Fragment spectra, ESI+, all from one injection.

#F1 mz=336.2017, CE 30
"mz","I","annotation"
"84.8673","455",""
"95.0859","496","C7H11+"
"97.0646","999","C6H9O+"
"101.0600","600","C5H9O2+"
"115.0752","977","C6H11O2+"
"123.0807","577","C8H11O+"
"146.9366","450",""
Interpretation: Composition C15H30NO7+; not identified further. Confidence 0.95. tR 134 s.
Structure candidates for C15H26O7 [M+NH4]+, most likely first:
- CC1(C)OCC(COCC(=O)COCC2COC(C)(C)O2)O1 0.03
- COC1CC(OC2CCC(O)C(C)O2)C(OC(C)=O)C(C)O1 0.03
- CC1(C)OCC(C2OC(C)(C)OC2C2OC(C)(C)OC2O)O1 0.03
- 1,3-bis[(2,2-dimethyl-1,3-dioxan-5-yl)oxy]propan-2-one, CC1(C)OCC(OCC(=O)COC2COC(C)(C)OC2)CO1 0.03
- none of these 0.88

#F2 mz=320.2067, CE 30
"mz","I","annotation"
"62.0601","999","C2H8NO+"
"97.0644","796","C6H9O+"
"113.0590","627","C6H9O2+"
"115.0760","396","C6H11O2+"
"309.7640","358",""
Interpretation: Composition C15H30NO6+; not identified further. Confidence 0.96. tR 134 s.

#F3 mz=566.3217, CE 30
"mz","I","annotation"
"86.0964","141","C5H12N+"
"104.1069","640","C5H14NO+"
"146.9821","310","C2H5NaO4P+"
"184.0732","987",""
"361.2719","71",""
"383.2555","106",""
"507.2480","999","C25H41NaO7P+ loss of C3H9N"
"566.3237","104","precursor"
Interpretation: Composition C28H50NNaO7P+; not identified further. Likely class: Glycerophospholipids. Confidence 1.00. tR 135 s.

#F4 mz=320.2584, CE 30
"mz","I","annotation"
"62.0600","999","C2H8NO+"
"99.0447","240","C5H7O2+"
"113.0595","289","C6H9O2+"
"123.0798","243","C8H11O+ loss of C12H23NO"
"158.0957","259","C11H12N+ loss of C9H22O2"
Interpretation: Composition C20H34NO2+; not identified further. Confidence 0.93. tR 138 s.

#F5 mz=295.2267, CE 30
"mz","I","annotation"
"85.1219","242",""
"104.0526","240",""
"109.1011","807","C8H13+ loss of C10H18O3"
"123.1170","999","C9H15+ loss of C9H16O3"
"127.1113","466","C8H15O+ loss of C10H16O2"
"137.1329","470","C10H17+ loss of C8H14O3"
Interpretation: Composition C18H31O3+; not identified further. Confidence 0.96. tR 139 s.

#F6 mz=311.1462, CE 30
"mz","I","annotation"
"55.9438","679",""
"69.0699","816","C5H9+"
"99.9067","905",""
"109.1006","999","C8H13+"
"123.0808","957","C8H11O+ loss of C6H13NaO5"
Interpretation: Composition C14H24NaO6+; not identified further. Another ion of the same compound would help confirm this. Confidence 0.92. tR 139 s.

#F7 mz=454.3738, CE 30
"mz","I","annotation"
"57.0698","580","C4H9+"
"71.0857","498","C5H11+"
"83.0856","282","C6H11+"
"85.1011","389","C6H13+"
"88.1120","338",""
"89.0598","656","C4H9O2+"
"99.0437","252","C5H7O2+"
"133.0854","999","C6H13O3+"
"141.1637","233","C10H21+"
"184.1287","227",""
"189.0266","179",""
"239.1506","218",""
"315.1316","217",""
"348.1657","202",""
Interpretation: Composition C23H52NO7+; not identified further. Likely class: Organooxygen compounds. Confidence 0.99. tR 140 s.

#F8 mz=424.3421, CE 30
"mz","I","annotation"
"60.0805","104","C3H10N+"
"69.0699","73","C5H9+"
"72.0961","54",""
"85.0282","704","C4H5O2+"
"97.1012","72","C7H13+"
"227.0473","42",""
"325.8410","43",""
"424.3418","999","precursor"
Interpretation: Composition C25H46NO4+; not identified further. Likely class: Fatty Acyls. Confidence 1.00. tR 143 s.

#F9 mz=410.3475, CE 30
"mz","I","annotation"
"55.9331","221",""
"57.0699","596","C4H9+"
"71.0856","621","C5H11+"
"80.0688","195",""
"83.0860","240","C6H11+"
"85.1012","999","C6H13+"
"89.0595","465",""
"97.1007","221","C7H13+"
"123.0802","204","C8H11O+"
"127.9145","199",""
"133.0867","407",""
"195.1230","417","C8H19O5+"
Interpretation: Likely formula C21H44O6 ([M+NH4]+, ion C21H48NO6+). Likely class: Organooxygen compounds. Confidence 0.95. tR 144 s.
Structure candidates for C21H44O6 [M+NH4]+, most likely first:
- CCCCCCCCCCOCC(C)OCCOCCOCCOCCO (in silico) 0.09
- CCCCCCCCCCOCCCOCCOCCOCCOCCO (in silico) 0.05
- none of these 0.86

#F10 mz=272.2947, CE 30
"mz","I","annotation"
"111.0440","144",""
"167.1066","208",""
"209.1176","92",""
"254.2840","999","C17H36N+ loss of H2O"
"255.1207","142",""
"272.2953","212","precursor"
Interpretation: Likely formula C17H37NO ([M+H]+, ion C17H38NO+). Confidence 0.97. tR 145 s.

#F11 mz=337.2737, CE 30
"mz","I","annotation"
"55.0540","184","C4H7+"
"57.0334","198","C3H5O+"
"60.9606","116",""
"67.0541","224","C5H7+"
"69.0698","163","C5H9+"
"81.0699","247","C6H9+"
"83.0857","227","C6H11+"
"95.0853","339","C7H11+"
"97.0651","153","C6H9O+"
"107.0852","192","C8H11+"
"109.1012","344","C8H13+"
"121.1011","204","C9H13+"
"123.0807","130","C8H11O+"
"123.1166","133","C9H15+"
"137.1319","151","C10H17+"
"301.7179","105",""
"337.2737","999","precursor"
Interpretation: Composition C21H37O3+; not identified further. Confidence 0.99. tR 146 s.

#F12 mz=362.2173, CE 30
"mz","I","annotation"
"71.0490","331","C4H7O+"
"95.0854","479","C7H11+"
"97.0647","553","C6H9O+"
"98.8727","390",""
"99.0441","999","C5H7O2+"
"101.0593","623","C5H9O2+"
"111.0801","418","C7H11O+"
"113.0595","673","C6H9O2+"
"115.0754","533","C6H11O2+"
"201.2448","333",""
"323.8479","449",""
Interpretation: Composition C17H32NO7+; not identified further. Confidence 0.97. tR 147 s.
Structure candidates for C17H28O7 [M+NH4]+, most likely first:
- [6-oxo-6-(2-prop-2-enoyloxyethoxy)hexyl] 6-hydroxyhexanoate, C=CC(=O)OCCOC(=O)CCCCCOC(=O)CCCCCO 0.11
- C=CC(=O)OCCCOC(C1COC(C)(C)O1)C1COC(C)(C)O1 0.04
- none of these 0.85

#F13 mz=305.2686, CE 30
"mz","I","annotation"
"57.0698","602","C4H9+"
"65.0250","137",""
"71.0853","820","C5H11+"
"83.0855","311","C6H11+"
"85.1009","999","C6H13+"
"89.0599","191",""
"107.0697","232","C4H11O3+ loss of C13H26O"
Interpretation: Likely formula C17H36O4 ([M+H]+, ion C17H37O4+). Likely class: Organooxygen compounds. Confidence 0.99. tR 149 s.
Structure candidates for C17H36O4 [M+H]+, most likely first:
- 2-[2-(2-undecoxyethoxy)ethoxy]ethanol, CCCCCCCCCCCOCCOCCOCCO 0.17
- 2-[2-[2-(8-methyldecoxy)ethoxy]ethoxy]ethanol, CCC(C)CCCCCCCOCCOCCOCCO 0.13
- none of these 0.70

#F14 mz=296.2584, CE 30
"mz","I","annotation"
"62.0599","999","C2H8NO+"
"95.0853","104","C7H11+"
"109.1011","102","C8H13+ loss of C10H21NO2"
"117.9487","65",""
"137.1330","81","C10H17+ loss of C8H17NO2"
"252.7221","67",""
"279.2347","107",""
"296.2601","226","precursor"
Interpretation: Fragments are those of a N-acylethanolamine. Mass fits NAE 16:2, C18H33NO2, as [M+H]+. tR 149 s.

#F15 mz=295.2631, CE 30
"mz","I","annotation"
"62.0599","986",""
"63.9612","318",""
"80.9440","317",""
"95.0849","353","C7H11+"
"95.1210","354",""
"109.1015","999","C8H13+ loss of C11H22O2"
"121.1011","349","C9H13+ loss of C10H22O2"
"123.0807","487","C8H11O+ loss of C11H24O"
"123.1164","706","C9H15+ loss of C10H20O2"
Interpretation: Composition C19H35O2+; not identified further. Confidence 0.92. tR 149 s.

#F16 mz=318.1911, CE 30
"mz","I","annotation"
"55.0542","104","C4H7+"
"59.0491","127","C3H7O+"
"69.0698","120","C5H9+"
"95.0489","90","C6H7O+"
"95.0854","217","C7H11+"
"97.0646","752","C6H9O+"
"99.0438","999","C5H7O2+"
"99.0802","88","C6H11O+"
"101.0594","475","C5H9O2+"
"109.0646","161","C7H9O+"
"109.1010","148","C8H13+"
"111.0438","79","C6H7O2+"
"111.0805","152","C7H11O+"
"113.0595","410","C6H9O2+"
"115.0752","510","C6H11O2+"
"121.1012","103","C9H13+ loss of C6H15NO6"
"123.0803","306","C8H11O+ loss of C7H17NO5"
"125.0596","97","C7H9O2+ loss of C8H19NO4"
"137.0959","158","C9H13O+ loss of C6H15NO5"
"141.0910","96","C8H13O2+ loss of C7H15NO4"
"157.0858","403","C8H13O3+ loss of C7H15NO3"
"169.0856","124","C9H13O3+ loss of C6H15NO3"
Interpretation: Composition C15H28NO6+; not identified further. Confidence 0.94. tR 150 s.

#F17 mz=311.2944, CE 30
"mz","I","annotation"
"97.0302","497",""
"109.1015","999","C8H13+"
"111.1163","521","C8H15+"
"123.0803","594","C8H11O+ loss of C12H28O"
"149.1335","544",""
Interpretation: Composition C20H39O2+; not identified further. Confidence 0.91. tR 151 s.
Structure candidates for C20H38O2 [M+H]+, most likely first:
- 13E-Octadecenyl acetate, CCCCC=CCCCCCCCCCCCCOC(C)=O 0.18
- 2-[(9Z,12Z)-octadeca-9,12-dienoxy]ethanol, CCCCCC=CCC=CCCCCCCCCOCCO 0.05
- CC(CCO)CCC1C(C)CCC2C(C)(C)CC(O)CC12C (in silico) 0.03
- none of these 0.74

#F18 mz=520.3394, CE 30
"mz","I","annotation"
"86.0962","61","C5H12N+"
"104.1068","659","C5H14NO+"
"184.0732","999","C5H15NO4P+"
"337.2737","24",""
"502.3286","88","C26H49NO6P+ loss of H2O"
"520.3392","215","precursor"
Interpretation: lysophosphatidylcholine; LPC 18:2; C26H50NO7P; [M+H]+. Double-bond position and branching are not determined. tR 152 s.

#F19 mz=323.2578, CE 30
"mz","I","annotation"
"95.0855","999","C7H11+"
"149.1326","976","C11H17+ loss of C9H18O3"
"209.1557","998",""
Interpretation: Composition C20H35O3+; not identified further. Confidence 0.94. tR 156 s.
Structure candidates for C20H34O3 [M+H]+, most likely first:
- Cyclooctatin, CC(C)C1CCC2(C)CC3C(CO)CC(O)C3C(C)(O)CC=C12 0.09
- CC1=CCC2(C)CCC(O)(C(C)C)C2CC(O)C2(C)OC2CC1 0.04
- none of these 0.87

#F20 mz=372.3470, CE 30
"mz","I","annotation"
"57.9990","407",""
"83.0856","685","C6H11+"
"88.1121","999","C5H14N+"
"95.0853","555","C7H11+"
"97.1014","961","C7H13+"
"102.1055","388",""
"111.1164","431","C8H15+"
"301.0752","469",""
Interpretation: Composition C22H46NO3+; not identified further. Confidence 0.99. tR 157 s.

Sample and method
Mass spectrometer: Thermo Orbitrap ID-X Tribrid
Study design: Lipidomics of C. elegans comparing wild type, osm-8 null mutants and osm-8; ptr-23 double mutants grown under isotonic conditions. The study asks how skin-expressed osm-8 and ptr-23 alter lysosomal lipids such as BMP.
Sample: method: positive mode lipidomics, C18; run type: pooled QC; chromatography: Reversed phase; Thermo Accucore Vanquish C18+ UHPLC (100 x 2.1mm, 1.5um); material: Worms
Title: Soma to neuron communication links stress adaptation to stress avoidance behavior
